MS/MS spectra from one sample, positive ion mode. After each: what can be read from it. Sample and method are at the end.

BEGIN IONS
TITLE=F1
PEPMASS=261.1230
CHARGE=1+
70.0652 206 C4H8N+
86.0600 105 C4H8NO+
113.8671 17
120.0809 295 C8H10N+
136.0757 146 C8H10NO+
137.8967 16
155.0813 27 C7H11N2O2+
187.1237 14 C12H15N2+ (loss of C2H2O3)
191.0593 19
215.1180 98 C13H15N2O+ (loss of CH2O2)
219.0546 27
233.1286 50 C13H17N2O2+ (loss of CO)
243.1127 46 C14H15N2O2+ (loss of H2O)
261.1238 999 C14H17N2O3+ (precursor)
END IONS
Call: Likely formula C14H16N2O3 ([M+H]+, ion C14H17N2O3+). Likely class: Carboxylic acids and derivatives. RT 6.0 min.
Ranked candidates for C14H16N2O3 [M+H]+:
0.18 cyclo(-L-Phe-D-6-Hyp), O=C1C(Cc2ccccc2)N=C(O)C2(O)CCCN12
0.13 cyclo(Phe-4-Hyp), O=C1C(Cc2ccccc2)N=C(O)C2CC(O)CN12
0.13 cyclo(tyrosyl-prolyl), O=C1NC(Cc2ccc(O)cc2)C(=O)N2CCCC12
0.05 O=C1NC(Cc2ccccc2)C(=O)N2CCC(O)C12
0.04 3S-hydroxylcyclo(S-Pro-S-Phe), O=C1NC(Cc2ccccc2)C(=O)N2C(O)CCC12
0.47 none of these

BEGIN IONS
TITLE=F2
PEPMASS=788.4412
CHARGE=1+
85.0284 112 C4H5O2+
129.0545 41 C6H9O3+
191.1066 999 C12H15O2+
192.1101 66
409.2740 144 C27H37O3+
427.2848 273 C27H39O4+
428.2877 51
445.2952 454 C27H41O5+
446.2989 71
463.3059 564 C27H43O6+
464.3098 76
END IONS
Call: Likely formula C39H62O15 ([M+NH4]+, ion C39H66NO15+). Likely class: Steroids and steroid derivatives. RT 10.1 min.
Ranked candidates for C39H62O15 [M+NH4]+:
0.05 CC1OC(OC2C(OC3CCC4(C)C(C3)C(=O)CC3C4CCC4(C)C3CC3OC5(CCC(CO)CO5)C(C)C34O)OC(CO)C(O)C2O)C(O)C(O)C1O
0.04 CC1COC2(CC1O)OC1CC3C4CC(=O)C5CC(OC6OC(CO)C(O)C(O)C6OC6OC(C)C(O)C(O)C6O)CCC5(C)C4CCC3(C)C1(O)C2C
0.03 CC1CCC2(OC1)OC1CC3(O)C4CC(=O)C5CC(OC6OC(CO)C(O)C(O)C6OC6OC(C)C(O)C(O)C6O)CCC5(C)C4CCC3(C)C1(O)C2C (in silico)
0.03 CC1CCC2(OC1)OC1CC3C4CC(=O)C5(O)CC(OC6OC(CO)C(O)C(O)C6OC6OC(C)C(O)C(O)C6O)CCC5(C)C4CCC3(C)C1(O)C2C (in silico)
0.85 none of these

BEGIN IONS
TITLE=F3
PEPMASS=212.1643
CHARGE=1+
70.0651 726 C4H8N+
83.0855 97 C6H11+
86.0963 360 C5H12N+
149.1325 281 C11H17+ (loss of CH5NO2)
166.1590 468 C11H20N+ (loss of CH2O2)
167.1432 126 C11H19O+ (loss of CH3NO)
171.0763 452
171.1127 384
172.1695 175
183.1491 370
184.1524 89
184.1694 104 C11H22NO+ (loss of CO)
194.1539 286 C12H20NO+ (loss of H2O)
212.1640 999 C12H22NO2+ (precursor)
END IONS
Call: Composition C12H22NO2+; not identified further. RT 9.7 min.

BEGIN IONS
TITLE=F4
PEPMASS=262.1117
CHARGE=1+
86.0963 260 C5H12N+
120.0807 632 C8H10N+
121.0840 105
188.1433 79
189.1467 32
216.1381 126
217.1417 46
233.1646 210
234.1682 72
245.0853 146 C12H13N4S+ (loss of NH3)
262.1118 999 C12H16N5S+ (precursor)
END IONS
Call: Likely formula C12H15N5S ([M+H]+, ion C12H16N5S+). RT 9.2 min.

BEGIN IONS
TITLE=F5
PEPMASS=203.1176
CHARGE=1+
121.9579 45
144.0808 999 C10H10N+ (loss of C2H5NO)
145.0842 44
186.0914 176 C12H12NO+ (loss of NH3)
203.1178 134 C12H15N2O+ (precursor)
END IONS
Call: Likely formula C12H14N2O ([M+H]+, ion C12H15N2O+). Likely class: Indoles and derivatives. RT 9.2 min.
Ranked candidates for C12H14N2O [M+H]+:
0.19 N-Acetyltryptamine, CC(=O)NCCc1c[nH]c2ccccc12
0.81 none of these

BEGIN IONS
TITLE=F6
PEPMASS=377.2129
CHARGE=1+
84.0807 186 C5H10N+
163.0728 328 C6H7N6+
177.0883 999 C7H9N6+
207.0988 803 C8H11N6O+
239.1250 40
269.1358 195
273.1003 119
283.1509 314 C11H19N6O3+ (loss of C3H10O3)
291.1115 69
293.1859 43
313.1066 158
337.1585 539
359.1922 164
END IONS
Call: COCN(CO)c1nc(N(COC)COC)nc(N(COC)COC)n1; C14H28N6O6, [M+H]+. No standard was run. RT 10.0 min.
Ranked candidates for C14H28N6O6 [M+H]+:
0.90 COCN(CO)c1nc(N(COC)COC)nc(N(COC)COC)n1
0.10 none of these

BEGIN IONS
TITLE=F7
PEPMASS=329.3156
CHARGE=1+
84.0807 855 C5H10N+
86.0964 105
101.1073 38 C5H13N2+
102.0913 506 C5H12NO+
119.1179 268 C5H15N2O+
312.2894 78
329.3158 999 C19H41N2O2+ (precursor)
END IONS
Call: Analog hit: Lys-C14:0 | CCCCCCCCCCCCCC(=O)NC(CCCCN)C(=O)O | [M+H]+ | delta -27.9949 | -CO. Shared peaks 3, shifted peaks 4. That gives C19H40N2O2 ([M+H]+). The formula is firmer than the structure. RT 9.9 min.

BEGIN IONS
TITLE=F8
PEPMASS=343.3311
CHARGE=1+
84.0808 816 C5H10N+
86.0964 91
101.1073 41 C5H13N2+
102.0913 470 C5H12NO+
119.1179 267 C5H15N2O+
326.3049 74
343.3313 999 C20H43N2O2+ (precursor)
END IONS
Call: Level 3: related to the [M+H]+ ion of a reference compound, CCCCCCCCCCCCCCC(=O)NC(CCCCN)C(=O)O, with -CO (-27.9949 Da). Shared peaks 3, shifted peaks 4. Ion C20H43N2O2+, neutral C20H42N2O2. RT 10.2 min.

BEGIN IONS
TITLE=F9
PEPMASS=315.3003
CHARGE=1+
60.0446 33
84.0807 814 C5H10N+
86.0963 93
101.1073 38 C5H13N2+
102.0913 436 C5H12NO+
119.1178 262 C5H15N2O+
298.2737 129
315.3004 999 C18H39N2O2+ (precursor)
END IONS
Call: Level 3: related to the [M+H]+ ion of Lys-C13:0, CCCCCCCCCCCCC(=O)NC(CCCCN)C(=O)O, with -CO (-27.9949 Da). 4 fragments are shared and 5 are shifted. Likely C18H38N2O2, observed as [M+H]+. The link is tentative. RT 9.7 min.

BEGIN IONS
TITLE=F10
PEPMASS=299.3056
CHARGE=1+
86.0964 218 C5H12N+
102.0913 13 C5H12NO+
103.1229 35 C5H15N2+
258.2420 9
282.2790 185 C18H36NO+ (loss of NH3)
283.2824 13
299.3055 999 C18H39N2O+ (precursor)
END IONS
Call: Likely formula C18H38N2O ([M+H]+, ion C18H39N2O+). Likely class: Fatty Acyls. RT 9.7 min.
Ranked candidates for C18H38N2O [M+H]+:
0.17 CCCCCCCCCCCCC(=O)NCCCCCN (in silico)
0.83 none of these

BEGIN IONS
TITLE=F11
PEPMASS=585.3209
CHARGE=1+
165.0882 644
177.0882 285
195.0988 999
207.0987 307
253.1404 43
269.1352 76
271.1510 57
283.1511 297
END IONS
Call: No annotation. RT 10.0 min.

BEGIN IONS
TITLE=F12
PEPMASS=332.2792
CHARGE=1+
128.0706 35 C6H10NO2+
146.0811 101 C6H12NO3+
252.2320 21 C16H30NO+ (loss of C2H8O3)
270.2424 30 C16H32NO2+ (loss of C2H6O2)
278.2476 55 C18H32NO+ (loss of 3 H2O)
296.2582 279 C18H34NO2+ (loss of 2 H2O)
297.2615 32
314.2685 525 C18H36NO3+ (loss of H2O)
315.2721 49
332.2788 999 C18H38NO4+ (precursor)
END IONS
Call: Likely formula C18H37NO4 ([M+H]+, ion C18H38NO4+). RT 9.2 min.
Ranked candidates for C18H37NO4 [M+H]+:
0.21 CCCCCCCCCCCCC(O)C1NC(CO)C(O)C1O
0.18 batzellaside A, CCCCCCCCCCC(O)CC1CC(O)C(O)C(CO)N1
0.07 1-dodecyl-2-(hydroxymethyl)piperidine-3,4,5-triol, CCCCCCCCCCCCN1CC(O)C(O)C(O)C1CO
0.03 CCCCCCCCCCC(O)CC1NC(CO)C(O)CC1O (in silico)
0.51 none of these

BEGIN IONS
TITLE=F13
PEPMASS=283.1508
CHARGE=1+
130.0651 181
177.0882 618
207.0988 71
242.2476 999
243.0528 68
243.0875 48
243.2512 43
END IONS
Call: No confident match or formula. RT 8.9 min.

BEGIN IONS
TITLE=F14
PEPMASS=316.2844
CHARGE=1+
60.0446 40 C2H6NO+
84.0808 244 C5H10N+
85.0841 25
86.0964 28 C5H12N+
101.1073 10
102.0913 131 C5H12NO+
103.0947 10
119.1179 71
280.2635 15 C18H34NO+ (loss of 2 H2O)
298.2739 68 C18H36NO2+ (loss of H2O)
299.2776 11
316.2846 999 C18H38NO3+ (precursor)
END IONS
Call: Likely formula C18H37NO3 ([M+H]+, ion C18H38NO3+). RT 9.7 min.

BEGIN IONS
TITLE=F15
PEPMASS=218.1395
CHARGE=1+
69.0699 67 C5H9+
150.0774 999 C6H8N5+ (loss of C5H8)
155.0702 252
156.0734 52
162.0773 869 C7H8N5+ (loss of C4H8)
191.0589 54
218.1398 677 C11H16N5+ (precursor)
END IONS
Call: Likely formula C11H15N5 ([M+H]+, ion C11H16N5+). RT 5.3 min.
Ranked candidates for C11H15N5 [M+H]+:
0.38 9-methyl-N-(3-methylbut-2-enyl)purin-6-amine, CC(C)=CCNc1ncnc2c1ncn2C
0.17 CC(C)=CCNc1ncnc2c1cnn2C
0.04 N-methyl-N-(3-methylbut-2-enyl)-7H-purin-6-amine, CC(C)=CCN(C)c1ncnc2nc[nH]c12
0.03 7-methyl-N-(3-methylbut-2-enyl)purin-6-amine, CC(C)=CCNc1ncnc2ncn(C)c12
0.38 none of these

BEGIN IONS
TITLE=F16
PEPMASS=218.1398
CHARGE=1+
69.0699 47 C5H9+
150.0773 999 C6H8N5+ (loss of C5H8)
155.0701 88
162.0772 877 C7H8N5+ (loss of C4H8)
218.1398 705 C11H16N5+ (precursor)
END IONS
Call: Composition C11H16N5+; not identified further. RT 5.6 min.

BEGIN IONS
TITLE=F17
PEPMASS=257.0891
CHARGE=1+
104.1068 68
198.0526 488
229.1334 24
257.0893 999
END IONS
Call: Unassigned. RT 5.9 min.

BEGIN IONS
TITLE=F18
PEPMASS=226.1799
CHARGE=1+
81.0699 76 C6H9+
86.0963 93 C5H12N+
163.0725 121
163.1480 197 C12H19+ (loss of CH5NO2)
173.1324 65 C13H17+ (loss of 2 H2O + NH3)
180.1746 436 C12H22N+ (loss of CH2O2)
181.1586 95 C12H21O+ (loss of CH3NO)
185.0709 67
185.0919 138
185.1283 73
198.1851 77 C12H24NO+ (loss of CO)
208.1694 256 C13H22NO+ (loss of H2O)
209.1283 90
226.1799 999 C13H24NO2+ (precursor)
END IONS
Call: Composition C13H24NO2+; not identified further. RT 10.1 min.

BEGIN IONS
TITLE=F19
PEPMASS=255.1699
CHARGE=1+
70.0652 50 C4H8N+
97.0647 18 C6H9O+
112.1119 15 C7H14N+
130.1227 345 C7H16NO+
140.1072 15 C8H14NO+
166.1227 67 C10H16NO+ (loss of C3H7NO2)
194.1177 17 C11H16NO2+ (loss of C2H7NO)
209.1648 54 C12H21N2O+ (loss of CH2O2)
214.2165 33
227.1755 43 C12H23N2O2+ (loss of CO)
237.1597 322 C13H21N2O2+ (loss of H2O)
238.1630 20
255.1702 999 C13H23N2O3+ (precursor)
END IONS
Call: Likely formula C13H22N2O3 ([M+H]+, ion C13H23N2O3+). Likely class: Carboxylic acids and derivatives. RT 5.5 min.

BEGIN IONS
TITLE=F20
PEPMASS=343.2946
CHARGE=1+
70.0652 425 C4H8N+
112.0757 321 C6H10NO+
130.0863 178 C6H12NO2+
147.1127 38 C6H15N2O2+
266.2477 81 C17H32NO+ (loss of C2H7NO2)
280.2630 24 C18H34NO+ (loss of CH5NO2)
326.2686 198 C19H36NO3+ (loss of NH3)
327.2723 23
343.2949 999 C19H39N2O3+ (precursor)
END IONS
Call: Composition C19H39N2O3+; not identified further. RT 9.7 min.

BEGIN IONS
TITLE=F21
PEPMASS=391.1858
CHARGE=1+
81.0336 36 C5H5O+
84.0808 21 C5H10N+
257.1284 493 C15H17N2O2+
258.1322 33
373.1756 380 C20H25N2O5+ (loss of H2O)
374.1794 36
391.1863 999 C20H27N2O6+ (precursor)
END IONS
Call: Likely formula C20H26N2O6 ([M+H]+, ion C20H27N2O6+). RT 9.2 min.

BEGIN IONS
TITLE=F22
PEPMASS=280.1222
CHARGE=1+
196.0651 999 C7H10N5S+ (loss of C5H8O)
208.0650 88 C8H10N5S+ (loss of C4H8O)
239.0901 58
245.0853 59 C12H13N4S+ (loss of H2O + NH3)
262.1119 450 C12H16N5S+ (loss of H2O)
280.1224 400 C12H18N5OS+ (precursor)
END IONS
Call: Likely formula C12H17N5OS ([M+H]+, ion C12H18N5OS+). RT 9.1 min.
Ranked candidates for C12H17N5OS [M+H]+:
0.19 CSc1nc(NCC=C(C)CO)c2c(ncn2C)n1
0.06 CSc1nc(NCC=C(C)CO)c2ncn(C)c2n1 (in silico)
0.04 CSc1nc(N(C)CC=C(C)CO)c2[nH]cnc2n1 (in silico)
0.71 none of these

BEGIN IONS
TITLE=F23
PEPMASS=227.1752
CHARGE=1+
86.0600 45 C4H8NO+
86.0964 371 C5H12N+
154.1591 54 C10H20N+ (loss of C2H3NO2)
181.1332 30 C10H17N2O+ (loss of C2H6O)
182.1539 152 C11H20NO+ (loss of CH3NO)
185.0710 50
185.0920 91
185.1283 74 C9H17N2O2+ (loss of C3H6)
186.1853 96
187.0867 77
199.1443 40 C10H19N2O2+ (loss of C2H4)
199.1805 136 C11H23N2O+ (loss of CO)
209.1284 75
227.1752 999 C12H23N2O2+ (precursor)
END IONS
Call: Composition C12H23N2O2+; not identified further. Likely class: Carboxylic acids and derivatives. RT 9.8 min.
Ranked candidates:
0.30 Leucylleucine, CC(C)CC(N)C(=O)NC(CC(C)C)C(=O)O as [M+H-H2O]+
0.09 Cyclo-(Leu-Ile), CCC(C)C1N=C(O)C(CC(C)C)N=C1O as [M+H]+
0.08 Cyclo(L-leucyl-leucyl), CC(C)CC1NC(=O)C(CC(C)C)NC1=O as [M+H]+
0.53 none of these

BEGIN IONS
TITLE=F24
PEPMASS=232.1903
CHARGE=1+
70.0652 70 C4H8N+
88.0756 999 C4H10NO+
106.0862 802 C4H12NO2+
171.1378 599 C10H19O2+ (loss of C2H7NO)
188.1434 46
232.1905 509 C12H26NO3+ (precursor)
END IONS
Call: Level 3: related to the [M+H]+ ion of Lauryl diethanolamide, CCCCCCCCCCCC(=O)N(CCO)CCO, with -C4H8 (-56.0626 Da). (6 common, 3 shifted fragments) Likely C12H25NO3, observed as [M+H]+. Most simply C4H8 fewer (shorter chain), position undetermined. Treat the relationship as a lead only. RT 9.6 min.

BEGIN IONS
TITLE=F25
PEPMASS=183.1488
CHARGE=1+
70.0651 90 C4H8N+
127.0865 91 C6H11N2O+ (loss of C4H8)
138.1277 492 C9H16N+ (loss of CH3NO)
139.1309 24
155.1541 212 C9H19N2+ (loss of CO)
183.1491 999 C10H19N2O+ (precursor)
END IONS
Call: Ion formula probably C10H19N2O+. Likely class: Carboxylic acids and derivatives. RT 5.8 min.

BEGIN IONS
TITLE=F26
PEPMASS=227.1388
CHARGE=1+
72.8746 9
86.0599 21 C4H8NO+
86.0964 200 C5H12N+
110.1291 9
113.8665 14
114.0548 35 C5H8NO2+
114.0912 12 C6H12NO+
125.0708 12 C6H9N2O+
181.1333 55 C10H17N2O+ (loss of CH2O2)
184.0863 13
185.1283 36 C9H17N2O2+ (loss of C2H2O)
199.1436 11 C10H19N2O2+ (loss of CO)
209.1278 63 C11H17N2O2+ (loss of H2O)
227.1388 999 C11H19N2O3+ (precursor)
END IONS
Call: Likely formula C11H18N2O3 ([M+H]+, ion C11H19N2O3+). Likely class: Carboxylic acids and derivatives. RT 6.0 min.
Ranked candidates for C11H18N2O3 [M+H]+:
0.07 CC(C)CC1NC(=O)C2C(O)CCN2C1=O
0.06 cyclo(L-Leu-L-4-Hyp), CC(C)CC1NC(=O)C2CC(O)CN2C1=O
0.04 CC(C)CC1N=C(O)C2CCC(O)N2C1=O
0.83 none of these

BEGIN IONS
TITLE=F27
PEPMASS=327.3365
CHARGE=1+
86.0964 205 C5H12N+
103.1230 31 C5H15N2+
310.3102 154 C20H40NO+ (loss of NH3)
311.3134 17
327.3368 999 C20H43N2O+ (precursor)
END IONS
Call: [M+H]+ of C20H42N2O: palmitoylputrescine, CCCCCCCCCCCCCCCC(=O)NCCCCN, or an isomer much like it. RT 10.2 min.

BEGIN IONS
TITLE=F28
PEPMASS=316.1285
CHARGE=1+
195.0764 999 C9H11N2O3+
196.0798 47
200.1283 44
275.0732 404
288.1345 47 C15H18N3O3+ (loss of CO)
292.1326 110
293.0647 117
293.1242 285
298.1184 133 C16H16N3O3+ (loss of H2O)
END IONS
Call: Likely formula C16H17N3O4 ([M+H]+, ion C16H18N3O4+). RT 5.8 min.

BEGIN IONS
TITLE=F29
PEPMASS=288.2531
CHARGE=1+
70.0652 69 C4H8N+
88.0757 999 C4H10NO+
106.0863 211 C4H12NO2+
227.2005 494 C14H27O2+ (loss of C2H7NO)
247.1442 138
288.2533 543 C16H34NO3+ (precursor)
END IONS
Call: [M+H]+ of C16H33NO3: Lauryl diethanolamide, CCCCCCCCCCCC(=O)N(CCO)CCO, or an isomer much like it. Likely class: Fatty Acyls. RT 9.7 min.

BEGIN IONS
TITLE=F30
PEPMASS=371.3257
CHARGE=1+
70.0652 414 C4H8N+
112.0757 280 C6H10NO+
130.0863 166 C6H12NO2+
147.1128 31 C6H15N2O2+
294.2791 61 C19H36NO+ (loss of C2H7NO2)
308.2947 17 C20H38NO+ (loss of CH5NO2)
354.2997 168 C21H40NO3+ (loss of NH3)
355.3035 24
371.3261 999 C21H43N2O3+ (precursor)
END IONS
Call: Composition C21H43N2O3+; not identified further. RT 10.2 min.

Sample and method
Organism or sample type: Micromonospora chokoriensis
Instrument: Q Exactive
Preparation in this study: Bligh and Dyer liquid-liquid extraction of agar-grown cultures; dried lower layer reconstituted in methanol; LC-MS/MS on Q Exactive.
Method: Q Exactive
Extract: Bligh and Dyer extraction, lower layer, methanol reconstituted
Medium: A1 agar
Study: Micromonospora DesFerrioxamines
Accession: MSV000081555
